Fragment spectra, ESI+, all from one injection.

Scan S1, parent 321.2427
67.0545(2%);79.0545(3%) "C6H7+";81.0695(6%) "C6H9+";91.0543(2%) "C7H7+";93.0699(7%) "C7H9+";95.0494(4%) "C6H7O+";95.0856(6%) "C7H11+";97.0657(4%) "C6H9O+";105.0702(4%) "C8H9+";107.0856(4%) "C8H11+";109.0650(47%) "C7H9O+";109.1007(3%) "C8H13+";110.0684(2%);119.0862(4%) "C9H11+";121.0640(3%) "C8H9O+";121.1007(2%) "C9H13+";123.0804(4%) "C8H11O+";133.1013(2%) "C10H13+";135.0817(2%);137.0957(2%) "C9H13O+";145.1008(2%) "C11H13+";163.1113(2%) "C11H15O+";165.1274(9%) "C11H17O+";265.1800(7%) "C16H25O3+ (C4H8 lost)";289.2159(10%) "C19H29O2+ (CH4O lost)";290.2188(2%);321.2422(100%) "C20H33O3+ precursor"
Annotation: Composition C20H33O3+; not identified further. (p = 1.00). Retention time: 16.7 min.

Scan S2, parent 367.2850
67.0551(3%) "C5H7+";69.0699(7%) "C5H9+";79.0548(5%) "C6H7+";81.0700(10%) "C6H9+";83.0857(11%) "C6H11+";93.0702(10%) "C7H9+";95.0855(17%) "C7H11+";97.1013(7%) "C7H13+";107.0855(5%) "C8H11+";109.1016(8%) "C8H13+";111.1166(4%) "C8H15+";116.0699(2%);121.1015(11%) "C9H13+";123.1170(2%) "C9H15+";132.1015(2%);135.1174(9%) "C10H15+";137.1338(2%);149.1331(3%) "C11H17+";233.2272(4%) "C17H29+";251.2377(11%) "C17H31O+";367.2838(100%) "C22H39O4+ precursor"
Annotation: Composition C22H39O4+; not identified further. (p = 0.98). Retention time: 16.7 min.

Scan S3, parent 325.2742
67.0543(2%) "C5H7+";69.0699(6%) "C5H9+";79.0542(5%) "C6H7+";81.0701(8%) "C6H9+";83.0858(9%) "C6H11+";91.0548(1%) "C7H7+";93.0698(7%) "C7H9+";95.0856(11%) "C7H11+";97.0651(2%) "C6H9O+";97.1014(6%) "C7H13+";107.0858(4%) "C8H11+";109.1012(5%) "C8H13+";111.0808(2%) "C7H11O+";111.1170(2%) "C8H15+";121.1015(6%) "C9H13+";123.1171(1%) "C9H15+";125.0958(1%) "C8H13O+";135.1168(4%) "C10H15+";137.1340(1%);139.1120(1%) "C9H15O+";149.1325(2%) "C11H17+";151.1483(1%) "C11H19+";163.1487(1%) "C12H19+";233.2266(3%) "C17H29+ (C3H8O3 lost)";251.2372(7%) "C17H31O+ (C3H6O2 lost)";252.2398(1%);325.2736(100%) "C20H37O3+ precursor"
Annotation: Composition C20H37O3+; not identified further. (p = 0.99). Retention time: 15.3 min.

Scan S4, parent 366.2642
85.0646(15%) "C5H9O+";94.0648(35%) "C6H8N+";95.0856(4%) "C7H11+";109.1010(4%) "C8H13+";119.0852(3%);120.0810(5%) "C8H10N+";136.0755(24%) "C8H10NO+";137.0965(8%) "C9H13O+";149.0831(5%);166.1227(12%) "C10H16NO+";169.1218(3%);178.1226(65%) "C11H16NO+";179.1265(7%);201.1484(12%) "C11H21O3+";204.1402(3%);218.1536(62%) "C14H20NO+";219.1573(8%);250.1799(38%) "C15H24NO2+";251.1839(5%);302.2118(6%) "C19H28NO2+ (C2H8O2 lost)";334.2371(100%) "C20H32NO3+ (CH4O lost)";335.2406(19%);366.2636(10%) "C21H36NO4+ precursor"
Annotation: C21H36NO4+; most likely C21H35NO4 as [M+H]+. No structure assigned. (p = 0.98). Retention time: 14.1 min.

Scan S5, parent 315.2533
67.0541(15%) "C5H7+";69.0699(15%) "C5H9+";79.0540(23%) "C6H7+";81.0700(40%) "C6H9+";83.0852(40%) "C6H11+";91.0548(5%) "C7H7+";93.0698(39%) "C7H9+";95.0854(38%) "C7H11+";96.0890(5%);97.0653(21%) "C6H9O+";97.1012(22%) "C7H13+";107.0855(34%) "C8H11+";109.1010(26%) "C8H13+";111.0807(11%) "C7H11O+";111.1170(6%) "C8H15+";121.1011(63%) "C9H13+";122.1047(8%);123.1170(23%) "C9H15+";125.0964(7%) "C8H13O+";135.1164(49%) "C10H15+";137.1331(5%) "C10H17+";149.1329(16%) "C11H17+";163.1483(5%) "C12H19+";205.1951(73%) "C15H25+";206.1980(14%);223.2059(100%) "C15H27O+ (C3H8O3 lost)";224.2089(14%);241.2164(12%) "C15H29O2+ (C3H6O2 lost)";297.2419(41%) "C18H33O3+ (H2O lost)";298.2471(9%);315.2538(7%) "C18H35O4+ precursor"
Annotation: C18H35O4+; most likely C18H34O4 as [M+H]+. No structure assigned. (p = 0.98). Retention time: 13.8 min.

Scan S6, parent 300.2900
81.0700(9%) "C6H9+";83.0852(6%) "C6H11+";85.1004(8%) "C6H13+";95.0854(15%) "C7H11+";109.1014(5%) "C8H13+";282.2814(7%);283.2640(15%) "C18H35O2+ (NH3 lost)";300.2893(100%) "C18H38NO2+ precursor"
Annotation: Composition C18H38NO2+; not identified further. (p = 1.00). Retention time: 14.6 min.

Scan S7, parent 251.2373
67.0546(9%) "C5H7+";69.0693(9%) "C5H9+";79.0543(14%) "C6H7+";81.0698(26%) "C6H9+";83.0858(23%) "C6H11+";91.0548(3%) "C7H7+";93.0697(19%) "C7H9+";95.0857(32%) "C7H11+";97.0649(6%) "C6H9O+";97.1008(13%) "C7H13+";107.0856(9%) "C8H11+";109.1013(12%) "C8H13+";111.0808(7%) "C7H11O+";111.1172(5%) "C8H15+";121.1015(20%) "C9H13+";123.1176(5%) "C9H15+";135.1173(17%) "C10H15+";137.1334(5%) "C10H17+";149.1325(9%) "C11H17+";151.1479(6%) "C11H19+";163.1493(4%);233.2270(23%) "C17H29+ (H2O lost)";251.2372(100%) "C17H31O+ precursor"
Annotation: Composition C17H31O+; not identified further. Possibly formed in the source. (p = 1.00). Retention time: 15.3 min.

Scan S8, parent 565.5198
69.0700(7%) "C5H9+";71.0858(6%) "C5H11+";81.0699(14%) "C6H9+";83.0857(21%) "C6H11+";85.1013(9%) "C6H13+";93.0697(6%);95.0854(24%) "C7H11+";97.0644(7%);97.1013(19%) "C7H13+";107.0858(9%);109.1009(14%) "C8H13+";111.0803(6%);111.1171(9%) "C8H15+";121.1014(14%) "C9H13+";123.1177(6%) "C9H15+";125.0967(5%) "C8H13O+";129.0904(4%);135.1169(18%) "C10H15+";139.1117(8%) "C9H15O+";149.1326(13%) "C11H17+";153.1273(6%) "C10H17O+";163.1479(8%) "C12H19+";167.1425(6%) "C11H19O+";181.1574(4%);185.1534(6%);191.1798(5%) "C14H23+";213.1854(5%) "C13H25O2+";247.2423(19%) "C18H31+";248.2451(4%);265.2525(100%) "C18H33O+";266.2555(14%);283.2635(72%) "C18H35O2+";284.2654(11%);529.4963(9%) "C36H65O2+ (2 H2O lost)";530.5021(4%);547.5081(10%) "C36H67O3+ (H2O lost)"
Annotation: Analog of DG 36:2; mass difference -56.0262, -C3H4O. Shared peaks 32, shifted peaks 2. So [M+H]+ of C36H68O4. The formula is firmer than the structure. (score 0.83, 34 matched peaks). Retention time: 17.1 min.

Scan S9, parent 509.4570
69.0698(4%) "C5H9+";81.0699(11%) "C6H9+";83.0854(12%) "C6H11+";85.1014(5%) "C6H13+";93.0705(5%) "C7H9+";95.0856(11%) "C7H11+";97.0648(6%) "C6H9O+";97.1012(13%) "C7H13+";107.0854(7%) "C8H11+";109.1013(8%) "C8H13+";111.0806(5%) "C7H11O+";111.1165(5%) "C8H15+";121.1013(12%) "C9H13+";123.1167(6%) "C9H15+";125.0963(5%) "C8H13O+";135.1171(13%) "C10H15+";137.1325(5%) "C10H17+";139.1118(6%) "C9H15O+";143.1073(3%);149.1325(10%) "C11H17+";153.1275(5%) "C10H17O+";157.1232(3%);163.1478(6%) "C12H19+";167.1434(4%) "C11H19O+";171.1379(4%);181.1589(3%);185.1542(4%) "C11H21O2+";219.2109(27%) "C16H27+";220.2145(5%);237.2216(100%) "C16H29O+";238.2248(14%);255.2318(52%) "C16H31O2+";256.2351(9%);473.4349(8%) "C32H57O2+ (2 H2O lost)";491.4462(5%) "C32H59O3+ (H2O lost)";493.2697(3%)
Annotation: Composition C32H61O4+; not identified further. (p = 1.00). Retention time: 15.6 min.

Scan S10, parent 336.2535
85.0649(9%) "C5H9O+";94.0651(19%) "C6H8N+";136.0760(4%) "C8H10NO+";178.1235(5%) "C11H16NO+";220.1699(100%) "C14H22NO+";221.1730(13%);252.1958(8%) "C15H26NO2+ (C5H8O lost)";304.2277(6%) "C19H30NO2+ (CH4O lost)";336.2531(60%) "C20H34NO3+ precursor"
Annotation: C20H34NO3+; most likely C20H33NO3 as [M+H]+. No structure assigned. (p = 0.72). Retention time: 14.6 min.

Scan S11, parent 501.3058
71.0125(9%) "C3H3O2+";73.0284(11%) "C3H5O2+";81.0698(10%) "C6H9+";83.0860(7%) "C6H11+";85.0284(25%) "C4H5O2+";93.0700(7%) "C7H9+";95.0855(15%) "C7H11+";97.0284(3%) "C5H5O2+";97.1017(7%) "C7H13+";99.0072(4%) "C4H3O3+";101.0234(10%) "C4H5O3+";103.0386(4%) "C4H7O3+";107.0855(6%) "C8H11+";109.1012(8%) "C8H13+";111.1166(3%) "C8H15+";113.0233(32%) "C5H5O3+";121.1010(10%) "C9H13+";123.1165(3%) "C9H15+";131.0335(6%) "C5H7O4+";135.1170(8%) "C10H15+";137.1335(3%);141.0192(10%) "C6H5O4+";149.1327(5%) "C11H17+";159.0289(7%) "C6H7O5+";215.0557(3%) "C9H11O6+";233.2254(8%) "C17H29+";251.2375(27%) "C17H31O+";252.2395(5%);269.2477(3%) "C17H33O2+";325.2737(24%) "C20H37O3+";326.2779(4%);483.2967(5%) "C26H43O8+ (H2O lost)";501.3058(100%) "C26H45O9+ precursor"
Annotation: Ion formula probably C26H45O9+. (p = 0.73). Retention time: 13.4 min.

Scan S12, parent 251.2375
69.0704(7%) "C5H9+";79.0546(8%) "C6H7+";81.0699(13%) "C6H9+";83.0855(14%) "C6H11+";93.0694(11%) "C7H9+";95.0858(24%) "C7H11+";97.1007(13%) "C7H13+";107.0860(10%) "C8H11+";109.1009(13%) "C8H13+";121.1010(15%) "C9H13+";123.1168(7%) "C9H15+";135.1161(16%) "C10H15+";137.1325(6%) "C10H17+";149.1332(9%) "C11H17+";163.1478(6%) "C12H19+ (C5H12O lost)";177.1635(6%) "C13H21+ (C4H10O lost)";233.2267(40%) "C17H29+ (H2O lost)";234.2307(6%);251.2368(100%) "C17H31O+ precursor"
Annotation: Composition C17H31O+; not identified further. (p = 1.00). Retention time: 16.3 min.

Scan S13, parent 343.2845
67.0543(9%) "C5H7+";69.0699(12%) "C5H9+";79.0544(14%) "C6H7+";81.0700(31%) "C6H9+";83.0856(26%) "C6H11+";85.1015(3%);93.0701(22%) "C7H9+";95.0857(41%) "C7H11+";97.0648(9%) "C6H9O+";97.1012(21%) "C7H13+";107.0858(17%) "C8H11+";109.1014(18%) "C8H13+";111.0805(5%) "C7H11O+";111.1167(6%) "C8H15+";121.1012(37%) "C9H13+";123.1169(8%) "C9H15+";135.1170(31%) "C10H15+";137.1325(8%) "C10H17+";149.1328(13%) "C11H17+";151.1480(7%) "C11H19+";163.1481(5%) "C12H19+";177.1638(3%);233.2266(42%) "C17H29+";234.2295(7%);251.2369(100%) "C17H31O+ (C3H8O3 lost)";252.2402(14%);269.2476(8%) "C17H33O2+ (C3H6O2 lost)";325.2736(46%) "C20H37O3+ (H2O lost)";326.2769(10%);343.2847(8%) "C20H39O4+ precursor"
Annotation: Composition C20H39O4+; not identified further. Class: Glycerolipids. (p = 1.00). Retention time: 15.3 min.

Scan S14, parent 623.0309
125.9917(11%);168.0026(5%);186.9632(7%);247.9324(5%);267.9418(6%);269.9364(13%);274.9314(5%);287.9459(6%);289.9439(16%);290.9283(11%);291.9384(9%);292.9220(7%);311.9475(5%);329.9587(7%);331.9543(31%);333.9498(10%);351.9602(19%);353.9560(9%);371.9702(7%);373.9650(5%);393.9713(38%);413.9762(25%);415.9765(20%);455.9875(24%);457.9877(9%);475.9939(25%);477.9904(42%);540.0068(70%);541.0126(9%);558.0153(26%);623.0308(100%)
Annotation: No annotation. Retention time: 17.1 min.

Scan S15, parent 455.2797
93.0693(10%) "C7H9+";95.0855(6%) "C7H11+";105.0702(5%) "C8H9+";121.1007(4%) "C9H13+";154.0631(6%);169.0865(6%) "C9H13O3+";182.0577(7%);197.0810(100%) "C10H13O4+";198.0848(8%);237.1126(11%) "C13H17O4+";251.1286(5%) "C14H19O4+";455.2781(11%) "C28H39O5+ precursor"
Annotation: The ion is best explained as C28H39O5+. Retention time: 15.7 min.

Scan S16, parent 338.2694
81.0702(8%) "C6H9+";93.0702(6%) "C7H9+";98.0601(4%) "C5H8NO+";152.1436(28%) "C10H18N+";250.2549(10%);278.2480(100%) "C18H32NO+ (C2H4O2 lost)";279.2516(17%);338.2693(27%) "C20H36NO3+ precursor"
Annotation: Composition C20H36NO3+; not identified further. (p = 0.99). Retention time: 16.1 min.

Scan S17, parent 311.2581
69.0699(6%) "C5H9+";81.0700(7%) "C6H9+";83.0852(6%) "C6H11+";93.0695(6%) "C7H9+";95.0854(9%) "C7H11+";107.0855(4%) "C8H11+";109.1008(5%) "C8H13+";121.1007(5%) "C9H13+";135.1172(6%) "C10H15+";311.2577(100%) "C19H35O3+ precursor"
Annotation: Composition C19H35O3+; not identified further. (p = 0.99). Retention time: 14.2 min.

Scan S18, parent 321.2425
79.0545(4%) "C6H7+";81.0698(8%) "C6H9+";91.0546(3%) "C7H7+";93.0698(8%) "C7H9+";95.0491(5%) "C6H7O+";95.0854(10%) "C7H11+";97.0647(5%) "C6H9O+";105.0698(5%) "C8H9+";107.0860(4%) "C8H11+";109.0648(58%) "C7H9O+";109.1004(2%) "C8H13+";110.0684(4%);119.0853(4%) "C9H11+";121.0650(5%) "C8H9O+";121.1013(4%) "C9H13+";123.0804(4%) "C8H11O+";131.0860(3%) "C10H11+";133.1013(2%) "C10H13+";135.0807(3%) "C9H11O+";137.0956(2%) "C9H13O+";145.1013(3%) "C11H13+";147.1167(2%) "C11H15+";149.0969(2%) "C10H13O+";163.1114(3%) "C11H15O+";165.1276(14%) "C11H17O+";173.1325(2%) "C13H17+";265.1797(6%);289.2168(8%) "C19H29O2+ (CH4O lost)";321.2422(100%) "C20H33O3+ precursor"
Annotation: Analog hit: FA 18:3 methyl ester | [M+H]+ | delta +27.9949 | +CO. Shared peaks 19, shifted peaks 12. So [M+H]+ of C20H32O3. The link is tentative. Retention time: 14.5 min.

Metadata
Sample origin: Pseudoalteromonas
MS platform: impact II
Study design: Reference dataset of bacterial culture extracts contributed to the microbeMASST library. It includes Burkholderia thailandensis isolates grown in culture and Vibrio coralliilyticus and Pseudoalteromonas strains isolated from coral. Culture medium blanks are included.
Extract: dried (lyophilized) material
Material: bacterial culture from coral isolate
